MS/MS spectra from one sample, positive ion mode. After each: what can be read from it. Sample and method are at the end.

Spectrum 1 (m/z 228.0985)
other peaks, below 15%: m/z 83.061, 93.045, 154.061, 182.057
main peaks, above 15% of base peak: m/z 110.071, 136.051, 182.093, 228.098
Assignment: Ion C9H14N3O4+, likely [M+H]+ of C9H13N3O4; structure open. Class: Carboxylic acids and derivatives. RT 0.5 min.
Structure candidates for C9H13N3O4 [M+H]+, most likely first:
  3-hydroxypropionyl histidine, O=C(CCO)NC(Cc1cnc[nH]1)C(=O)O 5%
  CC(O)C(=O)NC(Cc1cnc[nH]1)C(=O)O (in silico) 4%
  2-(ethoxycarbonylamino)-3-(1H-imidazol-5-yl)propanoic acid, CCOC(=O)NC(Cc1cnc[nH]1)C(=O)O 4%
  none of these 87%

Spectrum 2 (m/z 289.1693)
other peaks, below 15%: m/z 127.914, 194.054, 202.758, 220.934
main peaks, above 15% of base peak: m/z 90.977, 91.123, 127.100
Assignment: Not annotated. RT 0.5 min.

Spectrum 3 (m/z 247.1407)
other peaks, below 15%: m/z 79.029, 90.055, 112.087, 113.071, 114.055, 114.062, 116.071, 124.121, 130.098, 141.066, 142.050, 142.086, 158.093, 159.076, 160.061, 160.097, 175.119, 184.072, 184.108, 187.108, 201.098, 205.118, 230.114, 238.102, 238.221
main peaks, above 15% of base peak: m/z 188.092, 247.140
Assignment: Ion C9H19N4O4+, likely [M+H]+ of C9H18N4O4; structure open. Class: Carboxylic acids and derivatives. RT 0.5 min.
Structure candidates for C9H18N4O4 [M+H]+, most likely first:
  CCOC(=O)NC(CCCN=C(N)N)C(=O)O 11%
  CC(O)C(=O)NC(CCCNC(=N)N)C(=O)O (in silico) 4%
  3-hydroxypropionyl arginine, N=C(NCCCC(N)C(=O)O)NC(=O)CCO 4%
  none of these 81%

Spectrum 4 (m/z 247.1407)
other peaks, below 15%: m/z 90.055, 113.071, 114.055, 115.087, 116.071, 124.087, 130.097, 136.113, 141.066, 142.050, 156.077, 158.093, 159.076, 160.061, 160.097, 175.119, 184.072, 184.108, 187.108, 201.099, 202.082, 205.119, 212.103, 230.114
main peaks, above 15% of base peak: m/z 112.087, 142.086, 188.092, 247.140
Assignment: Ion C9H19N4O4+, likely [M+H]+ of C9H18N4O4; structure open. Class: Carboxylic acids and derivatives. RT 0.8 min.
Structure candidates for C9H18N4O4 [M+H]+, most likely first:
  CCOC(=O)NC(CCCN=C(N)N)C(=O)O 11%
  CC(O)C(=O)NC(CCCNC(=N)N)C(=O)O (in silico) 4%
  3-hydroxypropionyl arginine, N=C(NCCCC(N)C(=O)O)NC(=O)CCO 4%
  none of these 81%

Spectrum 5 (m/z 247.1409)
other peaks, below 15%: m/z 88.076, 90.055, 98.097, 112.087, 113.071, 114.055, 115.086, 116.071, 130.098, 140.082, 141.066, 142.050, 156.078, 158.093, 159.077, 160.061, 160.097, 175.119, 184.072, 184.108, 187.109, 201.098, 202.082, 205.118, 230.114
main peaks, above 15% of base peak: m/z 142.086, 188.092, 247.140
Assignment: Ion C9H19N4O4+, likely [M+H]+ of C9H18N4O4; structure open. Class: Carboxylic acids and derivatives. RT 0.9 min.
Structure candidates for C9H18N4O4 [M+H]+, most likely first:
  CCOC(=O)NC(CCCN=C(N)N)C(=O)O 11%
  CC(O)C(=O)NC(CCCNC(=N)N)C(=O)O (in silico) 4%
  3-hydroxypropionyl arginine, N=C(NCCCC(N)C(=O)O)NC(=O)CCO 4%
  none of these 81%

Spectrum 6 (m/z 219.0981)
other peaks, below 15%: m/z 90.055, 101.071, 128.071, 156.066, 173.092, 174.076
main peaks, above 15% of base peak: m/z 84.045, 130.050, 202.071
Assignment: Ion C8H15N2O5+, likely [M+H]+ of C8H14N2O5; structure open. RT 1.0 min.
Structure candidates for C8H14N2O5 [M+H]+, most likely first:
  N-lactoylglutamine, CC(O)C(=O)NC(CCC(N)=O)C(=O)O 6%
  5-amino-2-[[(1R)-1-carboxyethyl]amino]-5-oxopentanoic acid, CC(NC(CCC(N)=O)C(=O)O)C(=O)O 4%
  none of these 90%

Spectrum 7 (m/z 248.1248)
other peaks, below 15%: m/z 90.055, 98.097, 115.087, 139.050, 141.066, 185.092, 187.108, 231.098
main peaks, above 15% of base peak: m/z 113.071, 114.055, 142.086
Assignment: Ion C9H18N3O5+, likely [M+H]+ of C9H17N3O5; structure open. RT 1.4 min.
Structure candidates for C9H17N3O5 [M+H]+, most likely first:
  CC(NC(CCCNC(N)=O)C(=O)O)C(=O)O 26%
  CCOC(=O)NC(CCCNC(N)=O)C(=O)O (in silico) 11%
  CC(O)C(=O)NC(CCCNC(N)=O)C(=O)O (in silico) 3%
  none of these 60%

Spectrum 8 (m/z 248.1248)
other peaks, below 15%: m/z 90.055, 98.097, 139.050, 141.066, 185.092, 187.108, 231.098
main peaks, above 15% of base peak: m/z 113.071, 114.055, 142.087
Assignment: Ion C9H18N3O5+, likely [M+H]+ of C9H17N3O5; structure open. Class: Carboxylic acids and derivatives. RT 1.5 min.
Structure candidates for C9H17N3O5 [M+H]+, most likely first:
  CC(NC(CCCNC(N)=O)C(=O)O)C(=O)O 26%
  CCOC(=O)NC(CCCNC(N)=O)C(=O)O (in silico) 11%
  CC(O)C(=O)NC(CCCNC(N)=O)C(=O)O (in silico) 3%
  none of these 60%

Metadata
Mass spectrometer: Q Exactive
Material: synthetic conjugated bile acid mixture (bile acids CA, CDCA, DCA, HDCA, UDCA, aMCA, bMCA, gMCA with amino acids)
Run type: standard
Method: Q Exactive, positive mode LC-MS/MS
Title: Synthetic Conjugated Bile Acid Mixtures qexactive
Tags: bile acids, synthesis, standards
